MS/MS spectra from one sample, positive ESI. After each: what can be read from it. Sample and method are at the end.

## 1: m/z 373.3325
(373.332,16) (precursor)
(369.412,5)
(340.907,4)
(311.296,100) (C20H39O2+ (C2H6O2 lost))
(292.032,5)
(277.163,4)
(277.136,4)
(209.227,4) (C15H29+ (C7H16O4 lost))
(201.845,4)
(191.792,4)
(142.856,4)
(95.086,4) (C7H11+)
(93.909,4)
ID: Likely formula C22H44O4 ([M+H]+, ion C22H45O4+). Elutes at 13.0 min.
Possible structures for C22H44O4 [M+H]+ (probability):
- 49% 2-(2-hydroxyethoxy)ethyl octadecanoate, CCCCCCCCCCCCCCCCCC(=O)OCCOCCO
- 11% 2-(2-hydroxyethoxy)ethyl 16-methylheptadecanoate, CC(C)CCCCCCCCCCCCCCC(=O)OCCOCCO
- 5% 2-(2-hydroxyethoxy)ethyl 2-octyldecanoate, CCCCCCCCC(CCCCCCCC)C(=O)OCCOCCO
- 35% none of these

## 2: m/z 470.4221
(470.427,2) (precursor)
(452.412,12) (C28H54NO3+ (H2O lost))
(326.307,12) (C20H40NO2+ (C8H16O2 lost))
(316.287,3)
(298.276,49) (C18H36NO2+ (C10H20O2 lost))
(288.254,3)
(270.244,100) (C16H32NO2+)
(241.218,4) (C15H29O2+)
(213.186,3)
(134.118,2)
(116.108,9) (C6H14NO+)
(98.097,4)
ID: Likely formula C28H55NO4 ([M+H]+, ion C28H56NO4+). Elutes at 13.1 min.

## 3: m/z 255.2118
(255.213,100) (precursor)
(237.167,1)
(213.165,10) (C16H21+ (C3H6 lost))
(199.149,17) (C15H19+ (C4H8 lost))
(195.139,2)
(187.150,2) (C14H19+ (C5H8 lost))
(185.133,18) (C14H17+ (C5H10 lost))
(181.084,1)
(173.133,29) (C13H17+ (C6H10 lost))
(171.118,6) (C13H15+ (C6H12 lost))
(159.118,15) (C12H15+ (C7H12 lost))
(157.102,3) (C12H13+ (C7H14 lost))
(147.118,1)
(143.087,3) (C11H11+ (C8H16 lost))
(141.140,2)
(133.102,2) (C10H13+ (C9H14 lost))
(131.086,1)
(109.102,2) (C8H13+ (C11H14 lost))
(105.071,1)
(100.113,1)
(97.102,4) (C7H13+ (C12H14 lost))
(95.086,1) (C7H11+ (C12H16 lost))
ID: Composition C19H27+; not identified further. Elutes at 13.2 min.
Possible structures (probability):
- 21% 18-Norabieta-8,11,13-trien-4-ol, CC(C)c1ccc2c(c1)CCC1C(C)(O)CCCC21C as [M+H-H2O]+
- 17% C=C1CCCC2(C)c3ccc(C(C)C)cc3CCC12 as [M+H]+
- 4% CC1=CCC2(C)c3ccc(C(C)C)cc3CCC2C1 as [M+H]+
- 58% none of these

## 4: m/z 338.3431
(338.343,100) (precursor)
(321.317,15) (C22H41O+ (NH3 lost))
(303.306,14) (C22H39+ (H2O + NH3 lost))
(256.265,6)
(170.155,2) (C10H20NO+ (C12H24 lost))
(163.149,3) (C12H19+ (C10H25NO lost))
(156.139,4) (C9H18NO+ (C13H26 lost))
(149.133,4) (C11H17+ (C11H27NO lost))
(142.123,3) (C8H16NO+ (C14H28 lost))
(135.117,4) (C10H15+)
(128.108,5) (C7H14NO+)
(125.133,2) (C9H17+)
(125.097,3) (C8H13O+)
(123.117,3) (C9H15+)
(121.102,3) (C9H13+)
(114.092,5) (C6H12NO+)
(111.117,5) (C8H15+)
(111.081,2) (C7H11O+)
(109.102,4) (C8H13+)
(100.076,3) (C5H10NO+)
(97.102,8) (C7H13+)
(95.086,5) (C7H11+)
ID: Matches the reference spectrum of FA 22:1 amide: C22H43NO, ion [M+H]+. The chain is known only by its carbons and double bonds. Elutes at 14.1 min.

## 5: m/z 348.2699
(348.270,100) (precursor)
(292.207,1) (C21H26N+ (C4H8 lost))
(278.192,1) (C20H24N+ (C5H10 lost))
(264.175,1) (C19H22N+ (C6H12 lost))
ID: Composition C25H34N+; not identified further. Elutes at 14.2 min.

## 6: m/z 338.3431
(338.343,100) (precursor)
(321.317,16) (C22H41O+ (NH3 lost))
(303.306,15) (C22H39+ (H2O + NH3 lost))
(198.186,2) (C12H24NO+ (C10H20 lost))
(184.171,3) (C11H22NO+ (C11H22 lost))
(170.155,3) (C10H20NO+ (C12H24 lost))
(163.149,3) (C12H19+ (C10H25NO lost))
(156.139,3) (C9H18NO+ (C13H26 lost))
(149.133,4) (C11H17+ (C11H27NO lost))
(142.123,4) (C8H16NO+ (C14H28 lost))
(135.117,4) (C10H15+)
(128.108,4) (C7H14NO+)
(125.133,2) (C9H17+)
(123.117,2) (C9H15+)
(121.102,3) (C9H13+)
(114.092,5) (C6H12NO+)
(111.117,5) (C8H15+)
(111.081,2) (C7H11O+)
(109.102,4) (C8H13+)
(100.076,3) (C5H10NO+)
(97.102,7) (C7H13+)
(95.086,5) (C7H11+)
ID: [M+H]+ of FA 22:1 amide, C22H43NO; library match, given at the level the spectrum supports. The chain is known only by its carbons and double bonds. Elutes at 14.3 min.

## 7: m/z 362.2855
(362.286,100) (precursor)
(263.181,1) (C20H23+ (C6H13N lost))
(197.134,1) (C15H17+ (C11H19N lost))
(105.070,1) (C8H9+)
(100.113,1) (C6H14N+)
ID: Composition C26H36N+; not identified further. Elutes at 14.5 min.

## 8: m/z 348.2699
(348.270,100) (precursor)
(292.208,1) (C21H26N+ (C4H8 lost))
(278.192,1) (C20H24N+ (C5H10 lost))
(264.174,1)
ID: Composition C25H34N+; not identified further. Elutes at 14.6 min.

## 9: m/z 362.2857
(362.286,100) (precursor)
(263.180,1) (C20H23+ (C6H13N lost))
(197.134,2) (C15H17+ (C11H19N lost))
(100.112,1) (C6H14N+)
ID: Composition C26H36N+; not identified further. Elutes at 14.7 min.

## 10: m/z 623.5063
(623.509,100) (precursor)
(511.263,29)
(455.200,13)
(313.275,11) (C19H37O3+)
(239.238,19) (C16H31O+)
(159.117,16) (C12H15+)
(145.102,24) (C11H13+)
(143.086,13) (C11H11+)
(133.102,21) (C10H13+)
(131.086,33) (C10H11+)
(129.070,13) (C10H9+)
(123.117,17) (C9H15+)
(121.102,15) (C9H13+)
(119.086,33) (C9H11+)
(117.070,26) (C9H9+)
(109.102,38) (C8H13+)
(107.086,19) (C8H11+)
(105.070,30) (C8H9+)
(97.101,15) (C7H13+)
(95.086,56) (C7H11+)
(93.070,37) (C7H9+)
(91.055,41) (C7H7+)
ID: Likely formula C41H68O5 ([M+H-H2O]+, ion C41H67O4+). Class: Glycerolipids. Elutes at 14.7 min.

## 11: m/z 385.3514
(385.352,100) (precursor)
(367.341,2) (C24H47S+ (H2O lost))
(259.210,1) (C15H31OS+ (C9H18 lost))
(189.132,1) (C10H21OS+ (C14H28 lost))
(175.116,1) (C9H19OS+)
(171.121,1) (C10H19S+)
(161.100,1) (C8H17OS+)
(139.149,1) (C10H19+)
(125.133,1) (C9H17+)
(123.117,1) (C9H15+)
(111.117,2) (C8H15+)
(101.042,1) (C5H9S+)
(97.102,2) (C7H13+)
(95.086,1) (C7H11+)
ID: Ion formula probably C24H49OS+. Elutes at 14.7 min.

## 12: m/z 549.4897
(549.490,100) (precursor)
(531.366,3)
(265.253,3) (C18H33O+)
(239.238,13) (C16H31O+)
(237.222,18) (C16H29O+)
(219.212,7) (C16H27+)
(211.206,3) (C14H27O+)
(163.149,3) (C12H19+)
(151.149,5) (C11H19+)
(149.133,8) (C11H17+)
(137.133,12) (C10H17+)
(135.117,17) (C10H15+)
(125.133,4) (C9H17+)
(123.117,18) (C9H15+)
(121.102,18) (C9H13+)
(111.117,12) (C8H15+)
(111.081,2) (C7H11O+)
(109.102,28) (C8H13+)
(107.086,5) (C8H11+)
(97.102,20) (C7H13+)
(95.086,38) (C7H11+)
(93.070,4) (C7H9+)
ID: Likely formula C35H66O5 ([M+H-H2O]+, ion C35H65O4+). Elutes at 14.9 min.

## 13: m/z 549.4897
(549.491,100) (precursor)
(531.364,8)
(239.238,10) (C16H31O+)
(237.222,14) (C16H29O+)
(219.212,9) (C16H27+)
(209.192,4) (C14H25O+)
(151.149,6) (C11H19+)
(149.133,8) (C11H17+)
(139.112,5) (C9H15O+)
(137.133,11) (C10H17+)
(135.118,20) (C10H15+)
(125.133,5) (C9H17+)
(125.097,4) (C8H13O+)
(123.117,22) (C9H15+)
(121.102,21) (C9H13+)
(111.117,11) (C8H15+)
(109.102,28) (C8H13+)
(107.086,5) (C8H11+)
(99.081,4) (C6H11O+)
(97.102,22) (C7H13+)
(95.086,37) (C7H11+)
(93.070,4) (C7H9+)
ID: Composition C35H65O4+; not identified further. Elutes at 15.1 min.

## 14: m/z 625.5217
(625.520,100) (precursor)
(607.495,12)
(339.291,95) (C21H39O3+)
(265.254,17) (C18H33O+)
(203.181,23) (C15H23+)
(149.133,10) (C11H17+)
(147.118,13) (C11H15+)
(145.102,12) (C11H13+)
(135.118,23) (C10H15+)
(133.102,27) (C10H13+)
(131.086,18) (C10H11+)
(123.117,16) (C9H15+)
(121.102,29) (C9H13+)
(119.086,36) (C9H11+)
(117.070,14) (C9H9+)
(109.102,34) (C8H13+)
(107.086,18) (C8H11+)
(105.070,24) (C8H9+)
(97.102,25) (C7H13+)
(95.086,60) (C7H11+)
(93.070,25) (C7H9+)
(91.055,31) (C7H7+)
ID: Likely formula C41H70O5 ([M+H-H2O]+, ion C41H69O4+). Elutes at 15.3 min.

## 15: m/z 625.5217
(625.521,62) (precursor)
(393.302,11) (C24H41O4+)
(339.291,100) (C21H39O3+)
(269.228,8) (C20H29+)
(265.254,20) (C18H33O+)
(203.180,27) (C15H23+)
(149.133,15) (C11H17+)
(147.117,10) (C11H15+)
(135.118,27) (C10H15+)
(133.102,19) (C10H13+)
(131.086,11) (C10H11+)
(123.117,11) (C9H15+)
(121.102,29) (C9H13+)
(119.086,28) (C9H11+)
(111.118,9) (C8H15+)
(109.102,24) (C8H13+)
(107.086,20) (C8H11+)
(105.070,22) (C8H9+)
(97.102,21) (C7H13+)
(95.086,47) (C7H11+)
(93.070,23) (C7H9+)
(91.055,23) (C7H7+)
ID: Likely formula C41H70O5 ([M+H-H2O]+, ion C41H69O4+). Class: Glycerolipids. Elutes at 15.6 min.

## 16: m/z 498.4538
(480.443,8) (C30H58NO3+ (H2O lost))
(354.338,8) (C22H44NO2+ (C8H16O2 lost))
(344.316,3)
(326.307,17) (C20H40NO2+ (C10H20O2 lost))
(312.208,1)
(298.275,15) (C18H36NO2+)
(288.254,3)
(270.244,100) (C16H32NO2+)
(269.248,4) (C17H33O2+)
(213.186,3)
(134.118,2)
(116.107,9) (C6H14NO+)
(98.097,3)
ID: Composition C30H60NO4+; not identified further. Elutes at 15.6 min.

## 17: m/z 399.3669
(399.367,100) (precursor)
(381.357,4) (C25H49S+ (H2O lost))
(333.223,1)
(273.227,1) (C16H33OS+ (C9H18 lost))
(259.210,1) (C15H31OS+ (C10H20 lost))
(255.216,1) (C16H31S+ (C9H20O lost))
(225.165,1)
(203.147,1) (C11H23OS+ (C14H28 lost))
(189.132,2) (C10H21OS+)
(175.116,3) (C9H19OS+)
(171.121,1) (C10H19S+)
(139.149,1) (C10H19+)
(133.069,1) (C6H13OS+)
(125.133,2) (C9H17+)
(123.118,1) (C9H15+)
(119.053,1) (C5H11OS+)
(115.058,1) (C6H11S+)
(111.117,5) (C8H15+)
(109.102,1) (C8H13+)
(101.042,2) (C5H9S+)
(97.102,6) (C7H13+)
(95.086,2) (C7H11+)
ID: Ion formula probably C25H51OS+. Elutes at 15.8 min.

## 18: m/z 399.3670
(399.367,100) (precursor)
(381.357,4) (C25H49S+ (H2O lost))
(273.226,1) (C16H33OS+ (C9H18 lost))
(259.210,1) (C15H31OS+ (C10H20 lost))
(255.215,1) (C16H31S+ (C9H20O lost))
(245.194,1) (C14H29OS+ (C11H22 lost))
(203.147,1) (C11H23OS+ (C14H28 lost))
(189.132,2) (C10H21OS+)
(175.116,4) (C9H19OS+)
(171.121,1) (C10H19S+)
(161.101,1) (C8H17OS+)
(139.149,1) (C10H19+)
(133.069,1) (C6H13OS+)
(125.133,3) (C9H17+)
(123.117,1) (C9H15+)
(119.053,1) (C5H11OS+)
(115.058,1) (C6H11S+)
(111.117,6) (C8H15+)
(109.102,1) (C8H13+)
(101.042,3) (C5H9S+)
(97.102,7) (C7H13+)
(95.086,1) (C7H11+)
ID: Ion formula probably C25H51OS+. Elutes at 15.9 min.

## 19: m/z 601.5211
(601.521,100) (precursor)
(339.291,7) (C21H39O3+)
(289.253,5) (C20H33O+)
(265.254,5) (C18H33O+)
(239.238,10) (C16H31O+)
(163.149,16) (C12H19+)
(161.133,5) (C12H17+)
(149.133,8) (C11H17+)
(137.133,8) (C10H17+)
(135.117,12) (C10H15+)
(133.102,6) (C10H13+)
(123.117,16) (C9H15+)
(121.102,21) (C9H13+)
(119.086,6) (C9H11+)
(111.117,5) (C8H15+)
(109.102,28) (C8H13+)
(107.086,17) (C8H11+)
(105.070,5) (C8H9+)
(97.101,13) (C7H13+)
(95.086,42) (C7H11+)
(93.070,20) (C7H9+)
(91.054,5) (C7H7+)
ID: Likely formula C39H70O5 ([M+H-H2O]+, ion C39H69O4+). Class: Glycerolipids. Elutes at 16.0 min.

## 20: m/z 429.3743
(429.374,60) (precursor)
(411.364,4) (C29H47O+ (H2O lost))
(401.342,6) (C27H45O2+ (C2H4 lost))
(373.311,3)
(317.249,4)
(303.234,5) (C20H31O2+ (C9H18 lost))
(289.217,5) (C19H29O2+ (C10H20 lost))
(275.202,4)
(261.187,3)
(247.170,4) (C16H23O2+ (C13H26 lost))
(233.155,6) (C15H21O2+ (C14H28 lost))
(219.139,10) (C14H19O2+)
(205.123,13) (C13H17O2+)
(201.128,4)
(191.108,9) (C12H15O2+)
(177.092,8) (C11H13O2+)
(175.113,5) (C12H15O+)
(165.092,100) (C10H13O2+)
(163.112,17) (C11H15O+)
(149.097,6) (C10H13O+)
(109.102,3)
(95.086,3)
ID: Composition C29H49O2+; not identified further. Elutes at 16.2 min.

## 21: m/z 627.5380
(627.534,100) (precursor)
(609.511,8)
(289.254,4) (C20H33O+)
(271.243,2) (C20H31+)
(265.254,11) (C18H33O+)
(247.243,4) (C18H31+)
(177.164,3) (C13H21+)
(163.149,10) (C12H19+)
(149.133,5) (C11H17+)
(135.117,8) (C10H15+)
(131.086,2) (C10H11+)
(123.117,4) (C9H15+)
(121.102,11) (C9H13+)
(119.086,3) (C9H11+)
(111.117,3) (C8H15+)
(109.102,10) (C8H13+)
(107.086,8) (C8H11+)
(105.070,2) (C8H9+)
(97.101,6) (C7H13+)
(95.086,15) (C7H11+)
(93.070,9) (C7H9+)
(91.054,2) (C7H7+)
ID: Likely formula C41H72O5 ([M+H-H2O]+, ion C41H71O4+). Elutes at 16.2 min.

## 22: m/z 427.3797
(427.379,39) (precursor)
(409.345,2)
(346.393,2)
(334.292,2)
(329.286,2)
(271.746,2)
(243.118,2)
(235.168,3)
(203.129,99) (C10H19O4+)
(196.099,2)
(185.118,100) (C10H17O3+)
(184.845,2)
(184.070,3)
(183.063,2)
(157.122,3)
(149.096,3)
(139.112,34) (C9H15O+)
(137.132,2)
(125.102,2)
(121.102,9) (C9H13+)
(111.043,2)
(95.086,4)
ID: Likely formula C26H50O4 ([M+H]+, ion C26H51O4+). Elutes at 16.3 min.
Possible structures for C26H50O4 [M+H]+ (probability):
- 22% bis (2ethylhexyl) sebacate, CCCCC(CC)COC(=O)CCCCCCCCC(=O)OCC(CC)CCCC
- 9% Dioctyl sebacate, CCCCCCCCOC(=O)CCCCCCCCC(=O)OCCCCCCCC
- 69% none of these

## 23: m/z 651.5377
(651.535,100) (precursor)
(341.306,12) (C21H41O3+)
(267.269,10) (C18H35O+)
(184.074,10) (C9H12O4+•)
(159.117,14) (C12H15+)
(145.102,18) (C11H13+)
(143.086,9) (C11H11+)
(133.102,17) (C10H13+)
(131.086,30) (C10H11+)
(129.070,10) (C10H9+)
(123.117,15) (C9H15+)
(121.102,12) (C9H13+)
(119.086,26) (C9H11+)
(117.070,21) (C9H9+)
(111.117,9) (C8H15+)
(109.102,31) (C8H13+)
(107.086,15) (C8H11+)
(105.070,25) (C8H9+)
(97.102,17) (C7H13+)
(95.086,48) (C7H11+)
(93.070,27) (C7H9+)
(91.055,34) (C7H7+)
ID: Likely formula C43H72O5 ([M+H-H2O]+, ion C43H71O4+). Elutes at 16.8 min.

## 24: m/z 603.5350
(603.537,100) (precursor)
(265.254,40) (C18H33O+)
(247.243,14) (C18H31+)
(191.180,2) (C14H23+)
(177.165,4) (C13H21+)
(165.165,5) (C12H21+)
(163.149,6) (C12H19+)
(151.149,5) (C11H19+)
(149.133,14) (C11H17+)
(137.133,6) (C10H17+)
(135.117,22) (C10H15+)
(125.133,4) (C9H17+)
(123.117,13) (C9H15+)
(121.102,23) (C9H13+)
(113.097,5) (C7H13O+)
(111.117,13) (C8H15+)
(109.102,31) (C8H13+)
(107.086,7) (C8H11+)
(99.081,3) (C6H11O+)
(97.102,28) (C7H13+)
(95.086,40) (C7H11+)
(93.070,6) (C7H9+)
ID: Likely formula C39H72O5 ([M+H-H2O]+, ion C39H71O4+). Elutes at 17.0 min.

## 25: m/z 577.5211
(577.521,100) (precursor)
(267.269,3) (C18H35O+)
(265.254,14) (C18H33O+)
(247.243,7) (C18H31+)
(239.238,11) (C16H31O+)
(237.222,7) (C16H29O+)
(219.211,3) (C16H27+)
(165.165,3) (C12H21+)
(163.149,3) (C12H19+)
(151.149,4) (C11H19+)
(149.133,7) (C11H17+)
(137.133,7) (C10H17+)
(135.118,17) (C10H15+)
(125.133,3) (C9H17+)
(123.117,13) (C9H15+)
(121.102,15) (C9H13+)
(111.117,10) (C8H15+)
(109.102,25) (C8H13+)
(107.086,3) (C8H11+)
(97.102,21) (C7H13+)
(95.086,36) (C7H11+)
(93.070,4) (C7H9+)
ID: Composition C37H69O4+; not identified further. Class: Glycerolipids. Elutes at 17.2 min.

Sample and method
Organism: Homo sapiens
MS platform: LTQ Orbitrap Velos
Study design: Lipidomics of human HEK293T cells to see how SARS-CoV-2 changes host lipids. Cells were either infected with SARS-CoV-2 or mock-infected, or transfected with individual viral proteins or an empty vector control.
Time: 24 h
Treatment: SARS-CoV-2 infection (USA-WA1/2020)
Material: cells
Strain: HEK293T-ACE2
Study: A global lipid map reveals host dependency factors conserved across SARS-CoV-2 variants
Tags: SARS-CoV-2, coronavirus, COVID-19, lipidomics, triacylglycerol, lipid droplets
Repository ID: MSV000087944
